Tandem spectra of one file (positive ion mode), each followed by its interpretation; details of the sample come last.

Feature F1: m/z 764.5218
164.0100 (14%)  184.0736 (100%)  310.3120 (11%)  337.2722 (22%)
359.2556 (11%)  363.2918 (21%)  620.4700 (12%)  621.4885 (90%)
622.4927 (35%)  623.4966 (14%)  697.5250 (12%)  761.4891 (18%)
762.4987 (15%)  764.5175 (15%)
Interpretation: Best ion formula, uncertain: C43H75NO8P+. Likely class: Glycerophospholipids. Retention 10.2 min.
Fragment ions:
  310.3120: C20H40NO+
  620.4700: C40H62NO4+ loss of C3H13O4P
  764.5175: C43H75NO8P+ precursor

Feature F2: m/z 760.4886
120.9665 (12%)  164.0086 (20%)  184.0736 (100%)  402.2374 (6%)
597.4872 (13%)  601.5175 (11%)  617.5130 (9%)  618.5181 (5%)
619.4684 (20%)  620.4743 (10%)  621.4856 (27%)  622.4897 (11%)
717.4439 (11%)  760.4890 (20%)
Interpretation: Ion formula C41H72NNaO8P+; adduct and structure open. Likely class: Glycerophospholipids. Retention 10.3 min.
Fragment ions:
  164.0086: C2H8NNaO4P+
  601.5175: C37H70NaO4+ loss of C4H2NO4P
  617.5130: C37H70NaO5+ loss of C4H2NO3P
  760.4890: C41H72NNaO8P+ precursor

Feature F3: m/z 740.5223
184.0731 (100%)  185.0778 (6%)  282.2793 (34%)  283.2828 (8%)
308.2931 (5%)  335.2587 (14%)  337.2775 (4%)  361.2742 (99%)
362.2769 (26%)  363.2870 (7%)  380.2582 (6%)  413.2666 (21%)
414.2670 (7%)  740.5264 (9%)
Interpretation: Ion formula C41H75NO8P+; adduct and structure open. Likely class: Glycerophospholipids. Retention 9.7 min.
Fragment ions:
  282.2793: C18H36NO+
  335.2587: C21H35O3+
  361.2742: C23H37O3+
  380.2582: C18H39NO5P+
  413.2666: C19H42O7P+

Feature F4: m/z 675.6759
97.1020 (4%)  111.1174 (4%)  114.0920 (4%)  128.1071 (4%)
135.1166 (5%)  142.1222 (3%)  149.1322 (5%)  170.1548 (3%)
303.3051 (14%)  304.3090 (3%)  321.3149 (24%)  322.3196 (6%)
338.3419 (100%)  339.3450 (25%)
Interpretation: Ion formula C44H87N2O2+; adduct and structure open. Likely class: Fatty Acyls. Retention 9.7 min.
Fragment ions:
  97.1020: C7H13+
  114.0920: C6H12NO+
  135.1166: C10H15+
  149.1322: C11H17+
  303.3051: C22H39+
  338.3419: C22H44NO+

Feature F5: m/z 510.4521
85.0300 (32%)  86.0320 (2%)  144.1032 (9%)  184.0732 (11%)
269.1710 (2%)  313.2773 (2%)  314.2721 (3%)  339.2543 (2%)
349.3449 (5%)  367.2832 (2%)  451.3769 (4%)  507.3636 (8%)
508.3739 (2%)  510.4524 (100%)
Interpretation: acylcarnitine; CAR 24:1; C31H59NO4; [M+H]+. The chain is known only by its carbons and double bonds. Retention 9.6 min.
Fragment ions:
  144.1032: C7H14NO2+
  339.2543: C20H35O4+ loss of C11H25N
  510.4524: C31H60NO4+ precursor

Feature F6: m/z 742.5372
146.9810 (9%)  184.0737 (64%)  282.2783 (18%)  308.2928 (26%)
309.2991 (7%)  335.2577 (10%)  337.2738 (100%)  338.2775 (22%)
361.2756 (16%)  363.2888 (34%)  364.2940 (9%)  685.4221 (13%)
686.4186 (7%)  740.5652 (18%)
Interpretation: Likely formula C41H76NO8P ([M+H]+, ion C41H77NO8P+). Likely class: Glycerophospholipids. Retention 10.0 min.
Fragment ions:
  337.2738: C21H37O3+
  361.2756: C23H37O3+

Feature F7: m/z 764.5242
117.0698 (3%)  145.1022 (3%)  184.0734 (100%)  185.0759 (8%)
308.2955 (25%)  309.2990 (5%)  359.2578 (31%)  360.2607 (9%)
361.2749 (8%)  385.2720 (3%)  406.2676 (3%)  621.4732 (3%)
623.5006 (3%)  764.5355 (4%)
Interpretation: Precursor ion composition C43H75NO8P+; no structure assigned. Retention 9.6 min.
Fragment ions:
  308.2955: C20H38NO+
  361.2749: C23H37O3+

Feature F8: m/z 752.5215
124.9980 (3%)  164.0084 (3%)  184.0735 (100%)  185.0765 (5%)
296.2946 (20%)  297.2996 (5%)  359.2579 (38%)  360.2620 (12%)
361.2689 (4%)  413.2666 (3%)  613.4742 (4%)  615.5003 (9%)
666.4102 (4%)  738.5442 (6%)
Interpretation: phosphatidylcholine; PC 34:5; C42H74NO8P; [M+H]+. Retention 9.7 min.
Fragment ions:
  615.5003: C39H67O5+ loss of C3H8NO3P

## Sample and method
Source given for the study: food metagenome
Acquired on: maXis
Extract: ethanol
Material: beef
Method: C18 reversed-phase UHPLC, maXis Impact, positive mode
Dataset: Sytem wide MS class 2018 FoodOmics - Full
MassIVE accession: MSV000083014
